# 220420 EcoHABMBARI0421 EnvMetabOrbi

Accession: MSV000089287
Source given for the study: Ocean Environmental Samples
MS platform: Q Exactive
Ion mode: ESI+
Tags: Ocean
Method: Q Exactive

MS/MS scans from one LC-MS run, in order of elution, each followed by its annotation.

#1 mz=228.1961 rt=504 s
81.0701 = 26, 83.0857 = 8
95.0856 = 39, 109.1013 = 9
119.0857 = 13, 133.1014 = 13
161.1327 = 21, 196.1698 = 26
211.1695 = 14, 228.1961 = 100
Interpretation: Composition C13H26NO2+; not identified further.
Assigned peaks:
- 228.1961 = precursor
- 211.1695 = C13H23O2+ (NH3 lost)
- 196.1698 = C12H22NO+ (CH4O lost)
- 161.1327 = C12H17+ (CH9NO2 lost)
- 133.1014 = C10H13+ (C3H13NO2 lost)
- 119.0857 = C9H11+
- 109.1013 = C8H13+
- 95.0856 = C7H11+
- 83.0857 = C6H11+
- 81.0701 = C6H9+

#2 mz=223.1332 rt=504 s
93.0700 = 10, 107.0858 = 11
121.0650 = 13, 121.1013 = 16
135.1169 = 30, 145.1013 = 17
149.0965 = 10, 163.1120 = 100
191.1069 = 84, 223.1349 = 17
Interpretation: Composition C13H19O3+; not identified further.
Assigned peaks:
- 223.1349 = precursor
- 191.1069 = C12H15O2+ (CH4O lost)
- 163.1120 = C11H15O+ (C2H4O2 lost)
- 149.0965 = C10H13O+ (C3H6O2 lost)
- 145.1013 = C11H13+ (C2H6O3 lost)
- 135.1169 = C10H15+ (C3H4O3 lost)
- 121.1013 = C9H13+
- 121.0650 = C8H9O+
- 107.0858 = C8H11+
- 93.0700 = C7H9+

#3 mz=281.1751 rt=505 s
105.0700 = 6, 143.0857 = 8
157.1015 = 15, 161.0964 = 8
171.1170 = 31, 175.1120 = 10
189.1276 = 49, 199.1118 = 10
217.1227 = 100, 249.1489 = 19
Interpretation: Likely formula C16H24O4 ([M+H]+, ion C16H25O4+).
Assigned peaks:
- 249.1489 = C15H21O3+ (CH4O lost)
- 217.1227 = C14H17O2+ (C2H8O2 lost)
- 199.1118 = C14H15O+ (C2H10O3 lost)
- 189.1276 = C13H17O+ (C3H8O3 lost)
- 175.1120 = C12H15O+
- 171.1170 = C13H15+
- 161.0964 = C11H13O+
- 143.0857 = C11H11+
- 105.0700 = C8H9+

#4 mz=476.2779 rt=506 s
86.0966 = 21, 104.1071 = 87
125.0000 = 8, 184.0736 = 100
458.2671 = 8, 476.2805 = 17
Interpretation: Level 3: LPC 15:3 | C23H42NO7P | [M+H]+.
Assigned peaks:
- 476.2805 = precursor
- 458.2671 = C23H41NO6P+ (H2O lost)
- 184.0736 = C5H15NO4P+
- 125.0000 = C2H6O4P+
- 104.1071 = C5H14NO+
- 86.0966 = C5H12N+

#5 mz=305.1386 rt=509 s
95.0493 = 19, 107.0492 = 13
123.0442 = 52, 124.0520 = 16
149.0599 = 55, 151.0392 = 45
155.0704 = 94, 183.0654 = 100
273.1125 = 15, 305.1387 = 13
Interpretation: Composition C17H21O5+; not identified further.
Assigned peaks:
- 305.1387 = precursor
- 273.1125 = C16H17O4+ (CH4O lost)
- 183.0654 = C9H11O4+
- 155.0704 = C8H11O3+
- 151.0392 = C8H7O3+
- 149.0599 = C9H9O2+
- 124.0520 = C7H8O2+•
- 123.0442 = C7H7O2+
- 107.0492 = C7H7O+
- 95.0493 = C6H7O+
